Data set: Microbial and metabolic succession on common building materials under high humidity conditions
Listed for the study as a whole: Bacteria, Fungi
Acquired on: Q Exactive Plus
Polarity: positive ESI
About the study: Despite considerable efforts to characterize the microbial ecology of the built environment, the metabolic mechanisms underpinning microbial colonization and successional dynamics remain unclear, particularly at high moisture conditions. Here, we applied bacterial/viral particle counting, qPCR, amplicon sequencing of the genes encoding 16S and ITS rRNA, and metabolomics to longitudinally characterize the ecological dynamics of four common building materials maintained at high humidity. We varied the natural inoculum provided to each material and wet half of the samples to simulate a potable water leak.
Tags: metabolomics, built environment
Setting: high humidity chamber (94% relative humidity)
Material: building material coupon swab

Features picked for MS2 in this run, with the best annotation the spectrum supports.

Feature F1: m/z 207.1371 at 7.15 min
# +++ (> 40 %)
73.065 [C4H9O+] 84.960 95.086 [C7H11+] 149.096 [C10H13O+ loss of C3H6O]
# ++ (10–40 %)
59.050 [C3H7O+] 119.085 [C9H11+ loss of C4H8O2] 123.080 [C8H11O+ loss of C5H8O] 178.999 184.968 207.137 [precursor]
ID: Ion formula C13H19O2+; adduct and structure open.

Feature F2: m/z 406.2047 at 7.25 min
# +++ (> 40 %)
133.064 [C9H9O+] 137.059 [C8H9O2+] 165.090 [C10H13O2+]
# ++ (10–40 %)
183.101 [C10H15O3+] 257.138 [C13H21O5+]
# + (≤ 10 %)
163.075 [C10H11O2+] 177.054 [C10H9O3+] 203.106 [C13H15O2+] 221.116 [C13H17O3+] 239.126 [C13H19O4+]
ID: Ion C18H32NO9+, likely [M+NH4]+ of C18H28O9; structure open.
Chance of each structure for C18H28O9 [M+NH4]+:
- COc1cc(CCCO)ccc1OC(CO)COC1OCC(O)C(O)C1O (0.48)
- something else (0.52)

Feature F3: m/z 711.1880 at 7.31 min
# +++ (> 40 %)
127.039 [C6H7O3+] 139.039 [C7H7O3+] 163.039 [C9H7O3+] 247.060 [C13H11O5+] 287.055 [C15H11O6+]
# ++ (10–40 %)
123.044 [C7H7O2+] 259.060 [C14H11O5+] 271.060 [C15H11O5+] 275.055 [C14H11O6+] 409.092 [C22H17O8+]
ID: Ion C35H35O16+, likely [M+H]+ of C35H34O16; structure open. Likely class: Flavonoids.
Chance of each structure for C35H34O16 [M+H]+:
- Oc1cc(O)c2c(c1)OC(c1ccc(O)c(O)c1)C(OC1OCC(O)C(O)C1O)C2c1c(O)cc(O)c2c1OC(c1ccc(O)c(O)c1)C(O)C2 (in silico) (0.16)
- Oc1cc(O)c2c(c1)OC(c1ccc(O)c(O)c1)C(O)C2c1c(OC2OCC(O)C(O)C2O)cc(O)c2c1OC(c1ccc(O)c(O)c1)C(O)C2 (0.06)
- something else (0.78)

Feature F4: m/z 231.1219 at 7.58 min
# +++ (> 40 %)
83.086 [C6H11+] 111.080 [C7H11O+] 157.086 [C8H13O3+ loss of C3H6O2] 213.111 [C11H17O4+ loss of H2O] 231.122 [precursor]
# ++ (10–40 %)
55.055 [C4H7+] 111.044 [C6H7O2+] 123.080 [C8H11O+] 139.075 [C8H11O2+ loss of C3H8O3] 175.097 [C8H15O4+ loss of C3H4O]
ID: Ion formula C11H19O5+; adduct and structure open.
Chance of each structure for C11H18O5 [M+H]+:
- 8-(oxiran-2-ylmethoxy)-8-oxooctanoic acid, O=C(O)CCCCCCC(=O)OCC1CO1 (0.15)
- something else (0.85)

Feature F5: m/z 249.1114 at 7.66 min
# +++ (> 40 %)
249.111 [precursor]
# ++ (10–40 %)
131.085 [C10H11+] 159.080 [C11H11O+ loss of C3H6O3] 161.096 [C11H13O+ loss of C3H4O3] 187.075 [C12H11O2+ loss of C2H6O2] 189.090 [C12H13O2+ loss of C2H4O2] 204.078 [C12H12O3+•] 231.101 [C14H15O3+ loss of H2O]
# + (≤ 10 %)
157.065 [C11H9O+ loss of C3H8O3] 171.080 [C12H11O+ loss of C2H6O3]
ID: Level 3: related to the [M+H-H2O]+ ion of 1-[3-hydroxy-2-(2-hydroxypropan-2-yl)-2,3-dihydro-1-benzofuran-5-yl]ethanone, CC(=O)c1ccc2c(c1)C(O)C(C(C)(C)O)O2, with +CH2O (+30.0106 Da). That gives C14H17O4+. The scaffold is a hypothesis.

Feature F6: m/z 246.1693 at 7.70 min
# +++ (> 40 %)
193.121 [C12H17O2+ loss of 2 H2O + NH3] 211.132 [C12H19O3+ loss of H2O + NH3]
# ++ (10–40 %)
95.086 [C7H11+] 123.080 [C8H11O+] 125.059 [C7H9O2+] 165.128 [C11H17O+ loss of CH7NO3] 183.138 [C11H19O2+ loss of CH5NO2]
# + (≤ 10 %)
109.101 [C8H13+] 119.086 [C9H11+] 147.116 [C11H15+ loss of CH9NO4]
ID: Ion formula C12H24NO4+; adduct and structure open.

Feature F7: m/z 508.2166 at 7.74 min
# +++ (> 40 %)
237.090 [C16H13O2+] 311.126 [C19H19O4+]
# ++ (10–40 %)
211.075 [C14H11O2+] 225.090 [C15H13O2+] 241.085 [C15H13O3+] 249.090 [C17H13O2+] 265.121 [C18H17O2+] 275.106 [C19H15O2+] 293.116 312.129
ID: Ion C25H34NO10+, likely [M+NH4]+ of C25H30O10; structure open. Likely class: Diarylheptanoids.

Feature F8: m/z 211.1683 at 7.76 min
# +++ (> 40 %)
109.101 [C8H13+] 135.116 [C10H15+ loss of C3H8O2]
# ++ (10–40 %)
95.086 [C7H11+] 107.085 [C8H11+] 119.085 133.101 [C10H13+ loss of C3H10O2] 149.059 151.147 [C11H19+ loss of C2H4O2] 175.147 [C13H19+ loss of 2 H2O] 193.158 [C13H21O+ loss of H2O]
ID: Ion formula C13H23O2+; adduct and structure open.

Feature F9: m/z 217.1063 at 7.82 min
# +++ (> 40 %)
69.070 [C5H9+] 111.044 111.117 155.070 173.080 217.105 [precursor]
# ++ (10–40 %)
83.049 [C5H7O+] 89.060 101.060
# + (≤ 10 %)
129.054
ID: Level 4: C9H14N4O | [M+Na]+.

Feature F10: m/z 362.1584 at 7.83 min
# +++ (> 40 %)
211.075 [C14H11O2+]
# ++ (10–40 %)
212.078 225.090 [C15H13O2+] 263.106 [C18H15O2+ loss of CH9NO4] 291.101 [C19H15O3+ loss of H9NO3] 309.111 [C19H17O4+ loss of 2 H2O + NH3]
# + (≤ 10 %)
249.090 [C17H13O2+] 253.085 [C16H13O3+] 267.101 [C17H15O3+ loss of C2H9NO3] 273.090 [C19H13O2+ loss of H11NO4]
ID: Ion C19H24NO6+, likely [M+NH4]+ of C19H20O6; structure open.
Chance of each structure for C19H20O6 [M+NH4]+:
- carpinontriol B, O=C1CCc2ccc(O)c(c2)-c2cc(ccc2O)CC(O)C(O)C1O (0.18)
- Carpinontriol A, O=C1CC(O)C(O)Cc2ccc(O)c(c2)-c2cc(ccc2O)CC1O (0.08)
- O=C1CC(O)Cc2ccc(O)c(c2)-c2cc(ccc2O)CC(O)C1O (0.08)
- something else (0.66)

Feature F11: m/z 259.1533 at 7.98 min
# +++ (> 40 %)
215.127 [C11H19O4+ loss of C2H4O] 259.153 [precursor]
# ++ (10–40 %)
67.055 [C5H7+] 97.102 [C7H13+] 107.086 [C8H11+] 125.096 [C8H13O+] 167.107 [C10H15O2+ loss of C3H8O3] 207.137
# + (≤ 10 %)
137.096 [C9H13O+] 191.059
ID: Ion formula C13H23O5+; adduct and structure open.
Chance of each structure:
- bis(2-hydroxyethyl) nonanedioate, O=C(CCCCCCCC(=O)OCCO)OCCO as [M+H-H2O]+ (0.24)
- 1,4,7-trioxacyclohexadecane-8,16-dione, O=C1CCCCCCCC(=O)OCCOCCO1 as [M+H]+ (0.16)
- 9-[2-(2-hydroxyethoxy)ethoxy]-9-oxononanoic acid, O=C(O)CCCCCCCC(=O)OCCOCCO as [M+H-H2O]+ (0.07)
- something else (0.53)

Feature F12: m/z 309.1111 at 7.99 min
# +++ (> 40 %)
211.075 [C14H11O2+ loss of C5H6O2]
# ++ (10–40 %)
225.090 [C15H13O2+ loss of C4H4O2] 263.106 [C18H15O2+ loss of CH2O2] 291.102 [C19H15O3+ loss of H2O]
# + (≤ 10 %)
59.050 [C3H7O+] 95.086 [C7H11+] 101.060 [C5H9O2+] 123.080 [C8H11O+] 212.078 249.090 [C17H13O2+ loss of C2H4O2]
ID: Ion formula C19H17O4+; adduct and structure open.

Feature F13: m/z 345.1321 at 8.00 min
# +++ (> 40 %)
211.075 [C14H11O2+] 237.090 [C16H13O2+] 293.116 311.126
# ++ (10–40 %)
225.090 [C15H13O2+] 241.085 [C15H13O3+] 249.090 [C17H13O2+ loss of C2H8O4] 265.122 [C18H17O2+ loss of CH4O4] 275.106
# + (≤ 10 %)
251.106 [C17H15O2+ loss of C2H6O4]
ID: Ion C19H21O6+, likely [M+H]+ of C19H20O6; structure open.
Chance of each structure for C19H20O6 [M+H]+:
- Carpinontriol A, O=C1CC(O)C(O)Cc2ccc(O)c(c2)-c2cc(ccc2O)CC1O (0.21)
- carpinontriol B, O=C1CCc2ccc(O)c(c2)-c2cc(ccc2O)CC(O)C(O)C1O (0.15)
- O=C1CC(O)Cc2ccc(O)c(c2)-c2cc(ccc2O)CC(O)C1O (0.12)
- something else (0.52)

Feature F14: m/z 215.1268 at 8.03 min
# +++ (> 40 %)
215.127 [precursor]
# ++ (10–40 %)
97.101 [C7H13+] 127.111 [C8H15O+ loss of C3H4O3]
# + (≤ 10 %)
55.055 [C4H7+] 81.070 [C6H9+] 83.086 [C6H11+] 107.085 [C8H11+] 109.101 [C8H13+] 125.096 [C8H13O+ loss of C3H6O3] 133.101 [C10H13+ loss of CH6O4]
ID: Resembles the [M+H]+ spectrum of Azelaic acid (O=C(O)CCCCCCCC(=O)O, m/z 189.1121); the precursor differs by +C2H2. That gives C11H18O4 ([M+H]+). The link is tentative. Possibly an in-source product of F11.

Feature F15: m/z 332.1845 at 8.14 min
# +++ (> 40 %)
237.090 [C16H13O2+ loss of C3H13NO2] 279.137 [C19H19O2+ loss of 2 H2O + NH3]
# ++ (10–40 %)
211.075 223.075 223.111 [C16H15O+] 251.106 [C17H15O2+ loss of C2H11NO2] 251.142 [C18H19O+ loss of CH7NO3] 261.126 [C19H17O+ loss of H9NO3] 280.141 297.148 [C19H21O3+ loss of H2O + NH3]
ID: Ion C19H26NO4+, likely [M+NH4]+ of C19H22O4; structure open.

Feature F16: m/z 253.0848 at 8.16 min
# +++ (> 40 %)
211.074 [C14H11O2+ loss of C2H2O] 253.085 [precursor]
# ++ (10–40 %)
101.060 173.035 235.075 [C16H11O2+ loss of H2O]
# + (≤ 10 %)
98.984 150.027 183.026 192.032 225.090 [C15H13O2+ loss of CO]
ID: Ion formula C16H13O3+; adduct and structure open.
Chance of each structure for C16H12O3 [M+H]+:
- CC(=O)c1c(-c2ccc(O)cc2)oc2ccccc12 (0.13)
- 1-(2-oxopropyl)xanthen-9-one, CC(=O)Cc1cccc2oc3ccccc3c(=O)c12 (0.05)
- (2-phenyl-1-benzofuran-4-yl) acetate, CC(=O)Oc1cccc2oc(-c3ccccc3)cc12 (0.03)
- something else (0.79)

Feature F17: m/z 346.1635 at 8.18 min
# +++ (> 40 %)
211.075 [C14H11O2+]
# ++ (10–40 %)
75.027 212.078 225.090 [C15H13O2+] 237.090 [C16H13O2+] 253.085 [C16H13O3+ loss of C3H11NO2] 275.105 [C19H15O2+ loss of H9NO3] 304.229 311.126 [C19H19O4+ loss of H2O + NH3]
# + (≤ 10 %)
293.116 [C19H17O3+ loss of 2 H2O + NH3]
ID: Ion C19H24NO5+, likely [M+NH4]+ of C19H20O5; structure open. Likely class: Diarylheptanoids.
Chance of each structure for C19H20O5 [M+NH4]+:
- O=C1CCc2ccc(O)c(c2)-c2cc(ccc2O)CC(O)C(O)C1 (0.19)
- Casuarinondiol, O=C1CCC(O)Cc2ccc(O)c(c2)-c2cc(ccc2O)CC1O (0.08)
- something else (0.73)

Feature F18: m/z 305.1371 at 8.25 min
# +++ (> 40 %)
69.070 [C5H9+] 111.117 [C8H15+] 177.054 [C10H9O3+] 305.137 [precursor]
# ++ (10–40 %)
112.120 259.133 [C16H19O3+ loss of CH2O2] 286.220
# + (≤ 10 %)
70.074 75.026 189.054 [C11H9O3+]
ID: Ion C17H21O5+, likely [M+H]+ of C17H20O5; structure open.
Chance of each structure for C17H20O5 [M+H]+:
- CC1(C(=O)O)CCCC2(C)c3ccc(O)c(O)c3C(=O)CC12 (in silico) (0.13)
- something else (0.87)

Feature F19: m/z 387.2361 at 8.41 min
# +++ (> 40 %)
97.101 [C7H13+] 125.096 [C8H13O+] 171.101 [C9H15O3+]
# ++ (10–40 %)
81.070 [C6H9+] 95.086 [C7H11+] 107.086 [C8H11+] 189.111 [C9H17O4+] 287.200 [C19H27O2+] 315.193 333.205 [C20H29O4+ loss of 3 H2O]
ID: Ion formula C20H35O7+; adduct and structure open.

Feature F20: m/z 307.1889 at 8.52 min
# +++ (> 40 %)
243.174 [C17H23O+ loss of CH2O2 + H2O] 261.184 [C17H25O2+ loss of CH2O2] 289.178 [C18H25O3+ loss of H2O]
# ++ (10–40 %)
95.086 [C7H11+] 107.086 [C8H11+] 215.179 [C16H23+ loss of C2H4O4] 225.164 [C17H21+ loss of CH6O4] 245.153 [C16H21O2+ loss of C2H6O2] 273.148 [C17H21O3+ loss of CH6O] 279.122
ID: Ion formula C18H27O4+; adduct and structure open.

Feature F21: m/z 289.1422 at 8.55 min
# +++ (> 40 %)
161.059 [C10H9O2+]
# ++ (10–40 %)
119.085 [C9H11+] 173.059 [C11H9O2+] 243.137 [C16H19O2+ loss of CH2O2] 289.142 [precursor]
# + (≤ 10 %)
107.049 162.063 187.075 [C12H11O2+] 225.127 243.174
ID: Ion formula C17H21O4+; adduct and structure open. Likely class: Prenol lipids.

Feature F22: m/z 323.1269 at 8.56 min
# +++ (> 40 %)
281.116 [C18H17O3+ loss of C2H2O]
# ++ (10–40 %)
176.083 [C11H12O2+•] 282.120
# + (≤ 10 %)
149.023 [C8H5O3+] 175.075 [C11H11O2+] 249.091 259.170 323.127 [precursor]
ID: Ion formula C20H19O4+; adduct and structure open.
Chance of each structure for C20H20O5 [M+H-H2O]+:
- COc1cc2cc(c1OC)Oc1ccc(cc1)CCC(=O)OCC=C2 (in silico) (0.05)
- COc1cc2cc(c1O)Oc1ccc(cc1)CCC(O)=CC(=O)CC2 (0.04)
- COc1c(O)cc2cc1Oc1ccc(cc1)CCC(=O)CC(O)C=C2 (in silico) (0.03)
- something else (0.88)

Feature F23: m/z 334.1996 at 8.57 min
# +++ (> 40 %)
253.158 [C18H21O+ loss of CH7NO3] 299.163 [C19H23O3+ loss of H2O + NH3]
# ++ (10–40 %)
171.117 [C13H15+] 211.147 [C16H19+] 254.161 269.189 287.199 300.166 315.193 317.174 [C19H25O4+ loss of NH3]
ID: Ion C19H28NO4+, likely [M+NH4]+ of C19H24O4; structure open.
Chance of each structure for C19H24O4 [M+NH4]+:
- CC(=O)c1ccc2c(c1)C(O)CC1C(C)(C(=O)O)CCCC21C (0.35)
- something else (0.65)

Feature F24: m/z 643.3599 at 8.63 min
# +++ (> 40 %)
185.095 [C13H13O+] 313.178 [C20H25O3+]
# ++ (10–40 %)
331.188
# + (≤ 10 %)
203.105 267.173 [C19H23O+] 314.181
ID: Ion formula C40H51O7+; adduct and structure open. Another ion of the same compound would help confirm this.

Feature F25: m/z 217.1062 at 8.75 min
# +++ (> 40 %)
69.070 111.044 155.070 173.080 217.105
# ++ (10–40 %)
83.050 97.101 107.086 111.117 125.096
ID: Unknown.

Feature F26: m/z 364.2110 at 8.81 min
# +++ (> 40 %)
347.183 [C20H27O5+ loss of NH3]
# ++ (10–40 %)
219.101 [C13H15O3+] 269.189 [C19H25O+ loss of CH5NO4] 311.199 315.158 [C19H23O4+ loss of CH7NO] 348.185
# + (≤ 10 %)
301.179 [C19H25O3+ loss of CH5NO2] 316.162 329.173 [C20H25O4+ loss of H2O + NH3] 329.210
ID: Ion C20H30NO5+, likely [M+NH4]+ of C20H26O5; structure open. Likely class: Prenol lipids.
Chance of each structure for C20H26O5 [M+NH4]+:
- COC(=O)C1(C)CCCC2(C)c3cc(OC)c(C(=O)O)cc3CCC12 (0.07)
- COC(=O)c1cc(O)cc2c1CCC1C(C)(C(=O)OC)CCCC21C (0.06)
- something else (0.87)

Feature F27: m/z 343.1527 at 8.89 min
# +++ (> 40 %)
283.169 297.147 [C19H21O3+ loss of CH2O2]
# ++ (10–40 %)
98.985 105.034 [C7H5O+] 163.075 [C10H11O2+] 225.126 [C16H17O+] 279.137 [C19H19O2+ loss of CH2O2 + H2O] 281.154 [C19H21O2+ loss of CH2O3] 301.141 325.143 [C20H21O4+ loss of H2O]
ID: Ion formula C20H23O5+; adduct and structure open.

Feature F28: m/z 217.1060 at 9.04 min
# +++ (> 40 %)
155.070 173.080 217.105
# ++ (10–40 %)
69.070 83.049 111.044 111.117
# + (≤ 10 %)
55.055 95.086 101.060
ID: Unassigned.

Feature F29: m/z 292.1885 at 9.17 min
# +++ (> 40 %)
199.111 [C14H15O+ loss of C3H11NO2] 257.153 [C17H21O2+ loss of H2O + NH3]
# ++ (10–40 %)
197.132 [C15H17+ loss of C2H9NO3] 200.115 239.142 [C17H19O+ loss of 2 H2O + NH3]
# + (≤ 10 %)
95.086 131.086 187.111 199.148 258.157
ID: Ion C17H26NO3+, likely [M+NH4]+ of C17H22O3; structure open.

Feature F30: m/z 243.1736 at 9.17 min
# +++ (> 40 %)
201.127 [C14H17O+ loss of C3H6] 243.174 [precursor]
# ++ (10–40 %)
105.034 [C7H5O+]
# + (≤ 10 %)
79.912 81.070 [C6H9+] 91.055 [C7H7+] 95.086 [C7H11+] 107.085 [C8H11+] 145.101 [C11H13+ loss of C6H10O] 202.130
ID: Ion formula C17H23O+; adduct and structure open.
